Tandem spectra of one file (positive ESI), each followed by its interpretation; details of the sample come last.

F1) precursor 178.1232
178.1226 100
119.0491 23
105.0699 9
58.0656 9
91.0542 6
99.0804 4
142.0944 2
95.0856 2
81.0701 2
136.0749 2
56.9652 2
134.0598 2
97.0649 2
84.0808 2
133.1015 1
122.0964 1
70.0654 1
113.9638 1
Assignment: Ion formula C11H16NO+; adduct and structure open. Eluted at 69 s.
Ranked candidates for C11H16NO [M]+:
(2-formylphenyl)methyl-trimethylazanium, C[N+](C)(C)Cc1ccccc1C=O: 0.16
trimethyl(phenacyl)azanium, C[N+](C)(C)CC(=O)c1ccccc1: 0.09
(3-formylphenyl)methyl-trimethylazanium, C[N+](C)(C)Cc1cccc(C=O)c1: 0.06
none of these: 0.69
Peaks:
m/z 178.1226 precursor
m/z 136.0749 C8H10NO+ loss of C3H6
m/z 134.0598 C8H8NO+ loss of C3H8
m/z 133.1015 C10H13+ loss of CH3NO
m/z 122.0964 C8H12N+ loss of C3H4O
m/z 119.0491 C8H7O+ loss of C3H9N
m/z 105.0699 C8H9+ loss of C3H7NO
m/z 99.0804 C6H11O+ loss of C5H5N
m/z 97.0649 C6H9O+ loss of C5H7N
m/z 95.0856 C7H11+ loss of C4H5NO
m/z 91.0542 C7H7+ loss of C4H9NO
m/z 84.0808 C5H10N+ loss of C6H6O
m/z 81.0701 C6H9+ loss of C5H7NO
m/z 70.0654 C4H8N+ loss of C7H8O
m/z 58.0656 C3H8N+ loss of C8H8O

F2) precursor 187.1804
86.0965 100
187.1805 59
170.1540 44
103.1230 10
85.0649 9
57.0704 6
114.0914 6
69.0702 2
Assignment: Ion formula C10H23N2O+; adduct and structure open. Eluted at 66 s.
Peaks:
m/z 187.1805 precursor
m/z 170.1540 C10H20NO+ loss of NH3
m/z 114.0914 C6H12NO+ loss of C4H11N
m/z 103.1230 C5H15N2+ loss of C5H8O
m/z 86.0965 C5H12N+ loss of C5H11NO
m/z 85.0649 C5H9O+ loss of C5H14N2
m/z 57.0704 C4H9+ loss of C6H14N2O

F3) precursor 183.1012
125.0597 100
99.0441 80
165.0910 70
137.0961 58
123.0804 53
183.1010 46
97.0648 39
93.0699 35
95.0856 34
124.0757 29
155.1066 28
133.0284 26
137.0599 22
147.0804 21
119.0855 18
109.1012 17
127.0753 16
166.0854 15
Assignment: Ion formula C10H15O3+; adduct and structure open. Eluted at 92 s.
Peaks:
m/z 183.1010 precursor
m/z 165.0910 C10H13O2+ loss of H2O
m/z 155.1066 C9H15O2+ loss of CO
m/z 147.0804 C10H11O+ loss of 2 H2O
m/z 137.0961 C9H13O+ loss of CH2O2
m/z 137.0599 C8H9O2+ loss of C2H6O
m/z 127.0753 C7H11O2+ loss of C3H4O
m/z 125.0597 C7H9O2+ loss of C3H6O
m/z 123.0804 C8H11O+ loss of C2H4O2
m/z 119.0855 C9H11+ loss of CH2O2 + H2O
m/z 109.1012 C8H13+ loss of C2H2O3
m/z 99.0441 C5H7O2+ loss of C5H8O
m/z 97.0648 C6H9O+ loss of C4H6O2
m/z 95.0856 C7H11+ loss of C3H4O3
m/z 93.0699 C7H9+ loss of C3H6O3

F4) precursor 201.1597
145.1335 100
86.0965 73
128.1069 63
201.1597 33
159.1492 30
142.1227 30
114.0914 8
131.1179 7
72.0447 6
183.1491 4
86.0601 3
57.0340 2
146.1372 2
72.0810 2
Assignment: [M+H]+ of C10H20N2O2; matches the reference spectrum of CCC(=O)NCCCCCNC(C)=O. Eluted at 82 s.
Peaks:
m/z 201.1597 precursor
m/z 183.1491 C10H19N2O+ loss of H2O
m/z 159.1492 C8H19N2O+ loss of C2H2O
m/z 145.1335 C7H17N2O+ (*NCCCCCNC(C)=O)
m/z 142.1227 C8H16NO+ (*CCCCCNC(=O)CC)
m/z 131.1179 C6H15N2O+ loss of C4H6O
m/z 128.1069 C7H14NO+ loss of C3H7NO
m/z 114.0914 C6H12NO+ loss of C4H9NO
m/z 86.0965 C5H12N+ loss of C5H9NO2
m/z 86.0601 C4H8NO+ loss of C6H13NO
m/z 72.0810 C4H10N+ loss of C6H11NO2
m/z 72.0447 C3H6NO+ loss of C7H15NO
m/z 57.0340 C3H5O+ loss of C7H16N2O

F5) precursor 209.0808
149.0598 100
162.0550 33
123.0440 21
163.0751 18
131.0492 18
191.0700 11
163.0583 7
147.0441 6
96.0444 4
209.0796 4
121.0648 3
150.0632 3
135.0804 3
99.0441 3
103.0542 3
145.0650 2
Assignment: Ion formula C11H13O4+; adduct and structure open. Eluted at 85 s.
Peaks:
m/z 209.0796 precursor
m/z 191.0700 C11H11O3+ loss of H2O
m/z 163.0751 C10H11O2+ loss of CH2O2
m/z 149.0598 C9H9O2+ loss of C2H4O2
m/z 147.0441 C9H7O2+ loss of C2H6O2
m/z 131.0492 C9H7O+ loss of C2H6O3
m/z 123.0440 C7H7O2+ loss of C4H6O2

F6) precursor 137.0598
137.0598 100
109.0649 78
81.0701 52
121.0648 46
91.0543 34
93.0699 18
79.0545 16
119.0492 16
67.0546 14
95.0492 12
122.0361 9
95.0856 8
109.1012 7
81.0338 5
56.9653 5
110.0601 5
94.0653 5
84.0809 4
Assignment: Ion formula C8H9O2+; adduct and structure open. Eluted at 86 s.
Peaks:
m/z 137.0598 precursor
m/z 122.0361 C7H6O2+•
m/z 119.0492 C8H7O+ loss of H2O
m/z 109.0649 C7H9O+ loss of CO
m/z 95.0492 C6H7O+ loss of C2H2O
m/z 93.0699 C7H9+ loss of CO2
m/z 91.0543 C7H7+ loss of CH2O2
m/z 81.0701 C6H9+ loss of C2O2
m/z 81.0338 C5H5O+ loss of C3H4O
m/z 79.0545 C6H7+ loss of C2H2O2
m/z 67.0546 C5H7+ loss of C3H2O2

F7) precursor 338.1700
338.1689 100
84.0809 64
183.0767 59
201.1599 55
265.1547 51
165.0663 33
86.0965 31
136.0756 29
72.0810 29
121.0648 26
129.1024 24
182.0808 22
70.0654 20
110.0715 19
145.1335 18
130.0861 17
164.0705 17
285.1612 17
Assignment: Ion formula probably C16H24N3O5+. Eluted at 79 s.
Peaks:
m/z 338.1689 precursor
m/z 265.1547 C14H21N2O3+ loss of C2H3NO2
m/z 201.1599 C10H21N2O2+ loss of C6H3NO3
m/z 183.0767 C8H11N2O3+ loss of C8H13NO2
m/z 182.0808 C9H12NO3+ loss of C7H12N2O2
m/z 165.0663 C8H9N2O2+ loss of C8H15NO3
m/z 164.0705 C9H10NO2+ loss of C7H14N2O3
m/z 145.1335 C7H17N2O+ loss of C9H7NO4
m/z 136.0756 C8H10NO+
m/z 130.0861 C6H12NO2+
m/z 129.1024 C6H13N2O+
m/z 121.0648 C8H9O+
m/z 110.0715 C5H8N3+
m/z 86.0965 C5H12N+
m/z 84.0809 C5H10N+
m/z 72.0810 C4H10N+
m/z 70.0654 C4H8N+

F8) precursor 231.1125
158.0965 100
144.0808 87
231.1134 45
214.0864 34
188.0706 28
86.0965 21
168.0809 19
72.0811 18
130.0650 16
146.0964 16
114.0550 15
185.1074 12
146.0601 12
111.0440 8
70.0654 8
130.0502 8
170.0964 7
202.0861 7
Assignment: Level 3: C13H14N2O2 | [M+H]+ | Tetrahydroharman-3-carboxylic acid or isomer | c1cccc2[nH]c3c(c12)CC(C(=O)O)NC3C. Belongs to Alkaloids and derivatives / Harmala alkaloids. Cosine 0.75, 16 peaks. Eluted at 103 s.
Peaks:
m/z 231.1134 precursor
m/z 214.0864 C13H12NO2+ loss of NH3
m/z 188.0706 C11H10NO2+ loss of C2H5N
m/z 185.1074 C12H13N2+ loss of CH2O2
m/z 170.0964 C12H12N+ loss of CH3NO2
m/z 168.0809 C12H10N+ loss of CH5NO2
m/z 158.0965 C11H12N+ loss of C2H3NO2
m/z 146.0601 C9H8NO+ loss of C4H7NO
m/z 144.0808 C10H10N+ loss of C3H5NO2
m/z 130.0650 C9H8N+ loss of C4H7NO2

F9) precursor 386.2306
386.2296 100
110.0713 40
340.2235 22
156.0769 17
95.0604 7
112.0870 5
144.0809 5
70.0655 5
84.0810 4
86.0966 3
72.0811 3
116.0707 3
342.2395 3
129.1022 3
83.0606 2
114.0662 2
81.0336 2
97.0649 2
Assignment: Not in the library, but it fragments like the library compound (CCCCCC(C)NC(Cc1cnc[nH]1)C(=O)O) offset by +132.0423 = +C5H8O4. 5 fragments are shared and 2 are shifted. Formula C18H31N3O6, [M+H]+. The scaffold is a hypothesis. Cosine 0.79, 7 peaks. Eluted at 89 s.
Peaks:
m/z 386.2296 precursor
m/z 342.2395 C17H32N3O4+ loss of CO2
m/z 340.2235 C17H30N3O4+ loss of CH2O2
m/z 156.0769 C6H10N3O2+
m/z 112.0870 C5H10N3+
m/z 110.0713 C5H8N3+
m/z 95.0604 C5H7N2+
m/z 83.0606 C4H7N2+

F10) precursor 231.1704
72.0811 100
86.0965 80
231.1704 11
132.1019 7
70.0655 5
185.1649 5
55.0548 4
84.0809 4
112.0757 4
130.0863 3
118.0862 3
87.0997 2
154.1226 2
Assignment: [M+H]+ of ValylIsoleucine (C11H22N2O3); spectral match. CCC(C)C(NC(=O)C(N)C(C)C)C(=O)O No standard was run, so an isomer is possible. Compound class: Organic acids and derivatives / Carboxylic acids and derivatives. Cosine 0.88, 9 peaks. Eluted at 56 s.
Peaks:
m/z 231.1704 precursor
m/z 185.1649 C10H21N2O+ loss of CH2O2
m/z 132.1019 C6H14NO2+ loss of C5H9NO
m/z 86.0965 C5H12N+ loss of C6H11NO3
m/z 84.0809 C5H10N+ loss of C6H13NO3
m/z 72.0811 C4H10N+ loss of C7H13NO3
m/z 70.0655 C4H8N+ loss of C7H15NO3
m/z 55.0548 C4H7+ loss of C7H16N2O3

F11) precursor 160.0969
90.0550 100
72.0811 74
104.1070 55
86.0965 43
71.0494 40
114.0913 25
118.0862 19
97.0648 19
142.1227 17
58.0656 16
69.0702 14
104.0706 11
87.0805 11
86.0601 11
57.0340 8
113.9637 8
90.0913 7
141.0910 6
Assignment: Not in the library, but it fragments like a known compound (CCCC(NC(=O)CC)C(=O)O) offset by -14.0157 = -CH2. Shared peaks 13, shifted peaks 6. That gives C7H13NO3 ([M+H]+). Treat the relationship as a lead only. Eluted at 57 s.
Peaks:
m/z 118.0862 C5H12NO2+ loss of C2H2O
m/z 114.0913 C6H12NO+ loss of CH2O2
m/z 104.1070 C5H14NO+ loss of C2O2
m/z 104.0706 C4H10NO2+ loss of C3H4O
m/z 97.0648 C6H9O+ loss of CH5NO2
m/z 90.0913 C4H12NO+ loss of C3H2O2
m/z 90.0550 C3H8NO2+ loss of C4H6O
m/z 86.0965 C5H12N+ loss of C2H2O3
m/z 86.0601 C4H8NO+ loss of C3H6O2
m/z 72.0811 C4H10N+ loss of C3H4O3
m/z 71.0494 C4H7O+ loss of C3H7NO2
m/z 69.0702 C5H9+ loss of C2H5NO3
m/z 58.0656 C3H8N+ loss of C4H6O3
m/z 57.0340 C3H5O+ loss of C4H9NO2

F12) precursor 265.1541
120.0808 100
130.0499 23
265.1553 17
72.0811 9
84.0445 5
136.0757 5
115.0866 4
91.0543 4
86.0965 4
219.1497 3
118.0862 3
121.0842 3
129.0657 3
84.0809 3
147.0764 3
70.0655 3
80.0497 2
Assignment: C14H20N2O3, [M+H]+: Phenylalanylvaline or an isomer (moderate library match). C(=O)(NC(C(=O)O)C(C)C)C(N)Cc1ccccc1. Compound class: Organic acids and derivatives > Carboxylic acids and derivatives. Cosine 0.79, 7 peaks. Eluted at 94 s.
Peaks:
m/z 265.1553 precursor
m/z 219.1497 C13H19N2O+ loss of CH2O2
m/z 120.0808 C8H10N+ loss of C6H11NO3
m/z 118.0862 C5H12NO2+ loss of C9H9NO
m/z 86.0965 C5H12N+ loss of C9H9NO3
m/z 84.0809 C5H10N+ loss of C9H11NO3
m/z 84.0445 C4H6NO+ loss of C10H15NO2
m/z 72.0811 C4H10N+ loss of C10H11NO3
m/z 70.0655 C4H8N+ loss of C10H13NO3

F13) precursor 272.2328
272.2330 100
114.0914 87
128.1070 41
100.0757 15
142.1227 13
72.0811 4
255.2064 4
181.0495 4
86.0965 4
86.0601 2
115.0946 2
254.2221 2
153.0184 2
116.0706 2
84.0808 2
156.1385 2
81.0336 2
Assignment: C14H30N3O2+; most likely C14H29N3O2 as [M+H]+. No structure assigned. Eluted at 56 s.
Peaks:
m/z 272.2330 precursor
m/z 255.2064 C14H27N2O2+ loss of NH3
m/z 142.1227 C8H16NO+ loss of C6H14N2O
m/z 128.1070 C7H14NO+ loss of C7H16N2O
m/z 114.0914 C6H12NO+ loss of C8H18N2O
m/z 100.0757 C5H10NO+ loss of C9H20N2O
m/z 86.0965 C5H12N+ loss of C9H18N2O2
m/z 72.0811 C4H10N+

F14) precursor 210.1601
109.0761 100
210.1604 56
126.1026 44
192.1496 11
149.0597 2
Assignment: C11H20N3O+; most likely C11H19N3O as [M+H]+. No structure assigned. Likely class: Fatty Acyls. Eluted at 58 s.
Peaks:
m/z 210.1604 precursor
m/z 192.1496 C11H18N3+ loss of H2O
m/z 126.1026 C6H12N3+ loss of C5H8O
m/z 109.0761 C6H9N2+ loss of C5H11NO

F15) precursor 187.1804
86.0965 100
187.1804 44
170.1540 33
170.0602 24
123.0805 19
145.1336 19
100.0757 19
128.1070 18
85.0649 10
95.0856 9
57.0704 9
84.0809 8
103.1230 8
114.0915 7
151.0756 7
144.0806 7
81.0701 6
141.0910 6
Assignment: C10H23N2O+; most likely C10H22N2O as [M+H]+. No structure assigned. Eluted at 87 s.
Ranked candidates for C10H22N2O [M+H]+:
C5:0 Cadaverine, CCCCC(=O)NCCCCCN (in silico): 0.14
N-(5-aminopentyl)-3-methylbutanamide, CC(C)CC(=O)NCCCCCN (in silico): 0.03
none of these: 0.83
Peaks:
m/z 187.1804 precursor
m/z 170.1540 C10H20NO+ loss of NH3
m/z 145.1336 C7H17N2O+ loss of C3H6
m/z 128.1070 C7H14NO+ loss of C3H9N
m/z 114.0915 C6H12NO+ loss of C4H11N
m/z 103.1230 C5H15N2+ loss of C5H8O
m/z 100.0757 C5H10NO+ loss of C5H13N
m/z 95.0856 C7H11+ loss of C3H12N2O
m/z 86.0965 C5H12N+ loss of C5H11NO
m/z 85.0649 C5H9O+ loss of C5H14N2
m/z 84.0809 C5H10N+ loss of C5H13NO
m/z 81.0701 C6H9+ loss of C4H14N2O
m/z 57.0704 C4H9+ loss of C6H14N2O

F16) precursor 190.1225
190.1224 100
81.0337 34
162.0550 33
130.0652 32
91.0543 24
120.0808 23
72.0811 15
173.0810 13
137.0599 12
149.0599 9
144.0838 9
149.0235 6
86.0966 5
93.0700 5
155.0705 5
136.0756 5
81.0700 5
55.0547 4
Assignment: Ion formula C12H16NO+; adduct and structure open. Eluted at 77 s.
Ranked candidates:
Ciclopirox, Cc1cc(C2CCCCC2)n(O)c(=O)c1 as [M+H-H2O]+: 0.10
3-(4-propan-2-yl-1H-pyrrol-2-yl)cyclopent-2-en-1-one, CC(C)c1c[nH]c(C2=CC(=O)CC2)c1 as [M+H]+: 0.07
none of these: 0.83
Peaks:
m/z 190.1224 precursor
m/z 136.0756 C8H10NO+ loss of C4H6
m/z 130.0652 C9H8N+ loss of C3H8O
m/z 120.0808 C8H10N+ loss of C4H6O
m/z 93.0700 C7H9+ loss of C5H7NO
m/z 91.0543 C7H7+ loss of C5H9NO
m/z 86.0966 C5H12N+ loss of C7H4O
m/z 81.0700 C6H9+ loss of C6H7NO
m/z 81.0337 C5H5O+ loss of C7H11N
m/z 72.0811 C4H10N+ loss of C8H6O
m/z 55.0547 C4H7+ loss of C8H9NO

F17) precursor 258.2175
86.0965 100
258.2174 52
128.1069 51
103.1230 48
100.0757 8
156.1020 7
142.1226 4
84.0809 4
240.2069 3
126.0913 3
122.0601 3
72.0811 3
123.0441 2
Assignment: C13H28N3O2+; most likely C13H27N3O2 as [M+H]+. No structure assigned. Likely class: Carboxylic acids and derivatives. Eluted at 69 s.
Ranked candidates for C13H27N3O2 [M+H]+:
CC(=O)NC(CC(C)C)C(=O)NCCCCCN (in silico): 0.10
CCC(C)C(NC(C)=O)C(=O)NCCCCCN (in silico): 0.08
none of these: 0.82
Peaks:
m/z 258.2174 precursor
m/z 156.1020 C8H14NO2+ loss of C5H14N2
m/z 128.1069 C7H14NO+ loss of C6H14N2O
m/z 103.1230 C5H15N2+ loss of C8H13NO2
m/z 100.0757 C5H10NO+ loss of C8H18N2O
m/z 86.0965 C5H12N+ loss of C8H16N2O2

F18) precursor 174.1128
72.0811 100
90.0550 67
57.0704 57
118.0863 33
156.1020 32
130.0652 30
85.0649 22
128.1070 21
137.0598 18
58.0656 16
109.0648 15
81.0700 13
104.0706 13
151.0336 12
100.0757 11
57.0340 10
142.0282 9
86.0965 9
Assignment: C8H16NO3+; most likely C8H15NO3 as [M+H]+. No structure assigned. Likely class: Carboxylic acids and derivatives. Eluted at 86 s.
Ranked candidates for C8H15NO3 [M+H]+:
isovalerylalanine, CC(C)CC(=O)NC(C)C(=O)O: 0.09
2-(propanoylamino)pentanoic acid, CCCC(NC(=O)CC)C(=O)O: 0.05
none of these: 0.86
Peaks:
m/z 156.1020 C8H14NO2+ loss of H2O
m/z 128.1070 C7H14NO+ loss of CH2O2
m/z 118.0863 C5H12NO2+ loss of C3H4O
m/z 109.0648 C7H9O+ loss of CH7NO2
m/z 104.0706 C4H10NO2+ loss of C4H6O
m/z 100.0757 C5H10NO+ loss of C3H6O2
m/z 90.0550 C3H8NO2+ loss of C5H8O
m/z 86.0965 C5H12N+ loss of C3H4O3
m/z 85.0649 C5H9O+ loss of C3H7NO2
m/z 81.0700 C6H9+ loss of C2H7NO3
m/z 72.0811 C4H10N+ loss of C4H6O3
m/z 58.0656 C3H8N+ loss of C5H8O3
m/z 57.0704 C4H9+ loss of C4H7NO3
m/z 57.0340 C3H5O+ loss of C5H11NO2

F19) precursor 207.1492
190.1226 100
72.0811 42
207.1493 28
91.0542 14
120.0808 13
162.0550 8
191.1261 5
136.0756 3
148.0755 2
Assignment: C12H19N2O+; most likely C12H18N2O as [M+H]+. No structure assigned. Likely class: Benzene and substituted derivatives. Eluted at 76 s.
Ranked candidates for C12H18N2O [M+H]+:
N-(4-aminobutyl)-2-phenylacetamide, NCCCCNC(=O)Cc1ccccc1 (in silico): 0.22
none of these: 0.78
Peaks:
m/z 207.1493 precursor
m/z 190.1226 C12H16NO+ loss of NH3
m/z 120.0808 C8H10N+ loss of C4H9NO
m/z 91.0542 C7H7+ loss of C5H12N2O
m/z 72.0811 C4H10N+ loss of C8H9NO

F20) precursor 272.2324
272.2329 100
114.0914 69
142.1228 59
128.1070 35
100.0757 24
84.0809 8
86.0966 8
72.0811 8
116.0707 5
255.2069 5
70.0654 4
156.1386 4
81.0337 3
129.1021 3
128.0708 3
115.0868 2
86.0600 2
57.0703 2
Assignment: Ion formula C14H30N3O2+; adduct and structure open. Eluted at 66 s.
Peaks:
m/z 272.2329 precursor
m/z 255.2069 C14H27N2O2+ loss of NH3
m/z 156.1386 C9H18NO+ loss of C5H12N2O
m/z 142.1228 C8H16NO+ loss of C6H14N2O
m/z 129.1021 C6H13N2O+ loss of C8H17NO
m/z 128.1070 C7H14NO+ loss of C7H16N2O
m/z 116.0707 C5H10NO2+ loss of C9H20N2
m/z 114.0914 C6H12NO+ loss of C8H18N2O
m/z 100.0757 C5H10NO+ loss of C9H20N2O
m/z 86.0966 C5H12N+ loss of C9H18N2O2
m/z 84.0809 C5H10N+ loss of C9H20N2O2
m/z 81.0337 C5H5O+ loss of C9H25N3O
m/z 72.0811 C4H10N+
m/z 70.0654 C4H8N+

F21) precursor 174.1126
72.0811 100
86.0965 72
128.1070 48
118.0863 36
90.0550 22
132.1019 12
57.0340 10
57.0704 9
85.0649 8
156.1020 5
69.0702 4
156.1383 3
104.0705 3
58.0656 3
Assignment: C8H16NO3+; most likely C8H15NO3 as [M+H]+. No structure assigned. Likely class: Carboxylic acids and derivatives. Eluted at 108 s.
Ranked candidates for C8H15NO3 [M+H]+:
2-(propanoylamino)pentanoic acid, CCCC(NC(=O)CC)C(=O)O: 0.21
3-methyl-2-(propanoylamino)butanoic acid, CCC(=O)NC(C(=O)O)C(C)C: 0.05
none of these: 0.74
Peaks:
m/z 156.1020 C8H14NO2+ loss of H2O
m/z 132.1019 C6H14NO2+ loss of C2H2O
m/z 128.1070 C7H14NO+ loss of CH2O2
m/z 118.0863 C5H12NO2+ loss of C3H4O
m/z 90.0550 C3H8NO2+ loss of C5H8O
m/z 86.0965 C5H12N+ loss of C3H4O3
m/z 85.0649 C5H9O+ loss of C3H7NO2
m/z 72.0811 C4H10N+ loss of C4H6O3
m/z 57.0704 C4H9+ loss of C4H7NO3
m/z 57.0340 C3H5O+ loss of C5H11NO2

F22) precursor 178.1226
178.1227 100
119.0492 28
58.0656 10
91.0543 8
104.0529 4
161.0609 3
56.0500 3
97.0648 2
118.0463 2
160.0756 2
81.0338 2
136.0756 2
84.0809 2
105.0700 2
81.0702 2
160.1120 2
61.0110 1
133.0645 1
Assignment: Ion formula C11H16NO+; adduct and structure open. May be an in-source fragment. Eluted at 54 s.
Peaks:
m/z 178.1227 precursor
m/z 160.1120 C11H14N+ loss of H2O
m/z 136.0756 C8H10NO+ loss of C3H6
m/z 133.0645 C9H9O+ loss of C2H7N
m/z 119.0492 C8H7O+ loss of C3H9N
m/z 105.0700 C8H9+ loss of C3H7NO
m/z 97.0648 C6H9O+ loss of C5H7N
m/z 91.0543 C7H7+ loss of C4H9NO
m/z 84.0809 C5H10N+ loss of C6H6O
m/z 81.0702 C6H9+ loss of C5H7NO
m/z 81.0338 C5H5O+ loss of C6H11N
m/z 58.0656 C3H8N+ loss of C8H8O
m/z 56.0500 C3H6N+ loss of C8H10O

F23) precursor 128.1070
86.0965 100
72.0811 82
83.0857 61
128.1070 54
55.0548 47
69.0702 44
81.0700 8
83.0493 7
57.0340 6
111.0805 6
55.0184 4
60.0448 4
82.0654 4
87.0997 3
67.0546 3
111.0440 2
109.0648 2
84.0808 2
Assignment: Ion formula C7H14NO+; adduct and structure open. Eluted at 107 s.
Ranked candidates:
3-Amino-5-methylhexanoic acid, CC(C)CC(N)CC(=O)O as [M+H-H2O]+: 0.24
4-butylazetidin-2-one, CCCCC1CC(=O)N1 as [M+H]+: 0.05
3-Amino-4-methylhexanoic acid, CCC(C)C(N)CC(=O)O as [M+H-H2O]+: 0.04
4-(2-methylpropyl)azetidin-2-one, CC(C)CC1CC(=O)N1 as [M+H]+: 0.03
none of these: 0.64
Peaks:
m/z 128.1070 precursor
m/z 111.0805 C7H11O+ loss of NH3
m/z 86.0965 C5H12N+ loss of C2H2O
m/z 83.0857 C6H11+ loss of CH3NO
m/z 83.0493 C5H7O+ loss of C2H7N
m/z 81.0700 C6H9+ loss of CH5NO
m/z 72.0811 C4H10N+ loss of C3H4O
m/z 69.0702 C5H9+ loss of C2H5NO
m/z 57.0340 C3H5O+ loss of C4H9N
m/z 55.0548 C4H7+ loss of C3H7NO

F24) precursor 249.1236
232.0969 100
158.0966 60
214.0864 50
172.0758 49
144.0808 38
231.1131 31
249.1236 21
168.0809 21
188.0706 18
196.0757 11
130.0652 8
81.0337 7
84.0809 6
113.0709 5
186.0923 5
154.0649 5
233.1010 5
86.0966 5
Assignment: C13H17N2O3+; most likely C13H16N2O3 as [M+H]+. No structure assigned. Eluted at 74 s.
Ranked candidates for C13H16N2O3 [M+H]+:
2-amino-3-[2-(2-hydroxyethyl)-1H-indol-3-yl]propanoic acid, NC(Cc1c(CCO)[nH]c2ccccc12)C(=O)O: 0.19
NC(CC12OCCC1Nc1ccccc12)C(=O)O: 0.03
NC(CC12CCOC1Nc1ccccc12)C(=O)O: 0.03
none of these: 0.75
Peaks:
m/z 249.1236 precursor
m/z 232.0969 C13H14NO3+ loss of NH3
m/z 231.1131 C13H15N2O2+ loss of H2O
m/z 214.0864 C13H12NO2+ loss of H2O + NH3
m/z 196.0757 C13H10NO+ loss of 2 H2O + NH3
m/z 188.0706 C11H10NO2+ loss of C2H7NO
m/z 186.0923 C12H12NO+ loss of CH5NO2
m/z 172.0758 C11H10NO+ loss of C2H7NO2
m/z 168.0809 C12H10N+ loss of CH7NO3
m/z 158.0966 C11H12N+ loss of C2H5NO3
m/z 154.0649 C11H8N+ loss of C2H9NO3
m/z 144.0808 C10H10N+ loss of C3H7NO3
m/z 130.0652 C9H8N+ loss of C4H9NO3
m/z 113.0709 C5H9N2O+ loss of C8H8O2
m/z 86.0966 C5H12N+ loss of C8H5NO3
m/z 84.0809 C5H10N+ loss of C8H7NO3
m/z 81.0337 C5H5O+ loss of C8H12N2O2

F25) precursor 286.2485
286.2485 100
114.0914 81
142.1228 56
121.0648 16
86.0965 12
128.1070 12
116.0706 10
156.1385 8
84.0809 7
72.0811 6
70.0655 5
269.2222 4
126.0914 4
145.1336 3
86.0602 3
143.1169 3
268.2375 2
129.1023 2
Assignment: Ion formula C15H32N3O2+; adduct and structure open. Eluted at 108 s.
Peaks:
m/z 286.2485 precursor
m/z 269.2222 C15H29N2O2+ loss of NH3
m/z 156.1385 C9H18NO+ loss of C6H14N2O
m/z 142.1228 C8H16NO+ loss of C7H16N2O
m/z 128.1070 C7H14NO+ loss of C8H18N2O
m/z 126.0914 C7H12NO+ loss of C8H20N2O
m/z 121.0648 C8H9O+ loss of C7H23N3O
m/z 116.0706 C5H10NO2+ loss of C10H22N2
m/z 114.0914 C6H12NO+ loss of C9H20N2O
m/z 86.0965 C5H12N+
m/z 84.0809 C5H10N+
m/z 72.0811 C4H10N+
m/z 70.0655 C4H8N+

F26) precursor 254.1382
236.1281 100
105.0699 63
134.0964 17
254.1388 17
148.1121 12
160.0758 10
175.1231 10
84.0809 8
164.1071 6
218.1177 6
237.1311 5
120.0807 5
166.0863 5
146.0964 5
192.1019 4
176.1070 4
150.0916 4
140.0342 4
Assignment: Level 3: related to the [M+H]+ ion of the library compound, OCC(O)C(O)C(O)CNCCc1ccccc1, with -H2 (-2.0157 Da). 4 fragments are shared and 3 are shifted. Likely C13H19NO4, observed as [M+H]+. The link is tentative. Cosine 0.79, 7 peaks. Eluted at 54 s.
Peaks:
m/z 254.1388 precursor
m/z 236.1281 C13H18NO3+ loss of H2O
m/z 218.1177 C13H16NO2+ loss of 2 H2O
m/z 164.1071 C10H14NO+ loss of C3H6O3
m/z 148.1121 C10H14N+ loss of C3H6O4
m/z 146.0964 C10H12N+ loss of C3H8O4
m/z 134.0964 C9H12N+ loss of C4H8O4
m/z 120.0807 C8H10N+ loss of C5H10O4
m/z 105.0699 C8H9+ loss of C5H11NO4

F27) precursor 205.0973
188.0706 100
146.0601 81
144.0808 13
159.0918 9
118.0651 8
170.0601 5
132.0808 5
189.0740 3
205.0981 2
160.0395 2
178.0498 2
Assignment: [M+H]+, C11H12N2O2, NC(Cc1c[nH]c2ccccc12)C(=O)O, Tryptophan [level 2] Ambiguous: O=C(O)CNCc1c[nH]c2ccccc12 fits too. Compound class: Indoles and derivatives. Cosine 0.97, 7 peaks. Eluted at 57 s.
Peaks:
m/z 205.0981 precursor
m/z 188.0706 C11H10NO2+ loss of NH3
m/z 170.0601 C11H8NO+ loss of H2O + NH3
m/z 159.0918 C10H11N2+ loss of CH2O2
m/z 146.0601 C9H8NO+ loss of C2H5NO
m/z 144.0808 C10H10N+ loss of CH3NO2
m/z 132.0808 C9H10N+ loss of C2H3NO2
m/z 118.0651 C8H8N+ loss of C3H5NO2

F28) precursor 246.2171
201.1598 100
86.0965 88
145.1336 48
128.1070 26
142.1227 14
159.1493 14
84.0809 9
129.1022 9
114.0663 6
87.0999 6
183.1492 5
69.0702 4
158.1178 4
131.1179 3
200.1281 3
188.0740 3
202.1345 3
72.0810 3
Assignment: Ion formula C12H28N3O2+; adduct and structure open. Likely class: Carboxylic acids and derivatives. Eluted at 84 s.
Peaks:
m/z 201.1598 C10H21N2O2+ loss of C2H7N
m/z 183.1492 C10H19N2O+ loss of C2H9NO
m/z 159.1493 C8H19N2O+ loss of C4H9NO
m/z 145.1336 C7H17N2O+ loss of C5H11NO
m/z 142.1227 C8H16NO+ loss of C4H12N2O
m/z 129.1022 C6H13N2O+ loss of C6H15NO
m/z 128.1070 C7H14NO+ loss of C5H14N2O
m/z 114.0663 C4H8N3O+ loss of C8H20O
m/z 86.0965 C5H12N+ loss of C7H16N2O2
m/z 84.0809 C5H10N+ loss of C7H18N2O2

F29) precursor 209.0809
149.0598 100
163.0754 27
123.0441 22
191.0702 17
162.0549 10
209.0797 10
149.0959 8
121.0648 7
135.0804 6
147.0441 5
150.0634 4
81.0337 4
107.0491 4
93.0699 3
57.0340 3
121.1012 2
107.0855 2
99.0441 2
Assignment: Ion formula C11H13O4+; adduct and structure open. Eluted at 106 s.
Peaks:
m/z 209.0797 precursor
m/z 191.0702 C11H11O3+ loss of H2O
m/z 163.0754 C10H11O2+ loss of CH2O2
m/z 149.0598 C9H9O2+ loss of C2H4O2
m/z 147.0441 C9H7O2+ loss of C2H6O2
m/z 135.0804 C9H11O+ loss of C2H2O3
m/z 123.0441 C7H7O2+ loss of C4H6O2
m/z 121.0648 C8H9O+ loss of C3H4O3

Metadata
Species: Homo sapiens
MS platform: Q Exactive
Preparation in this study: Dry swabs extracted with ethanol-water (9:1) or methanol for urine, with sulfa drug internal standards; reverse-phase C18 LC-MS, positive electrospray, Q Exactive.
Extract: ethanol-water (9:1)
Clinical group: healthy
Material: feces
Method: C18 positive ESI, Q Exactive
Title: Amerindians UrbanizationGradient
MassIVE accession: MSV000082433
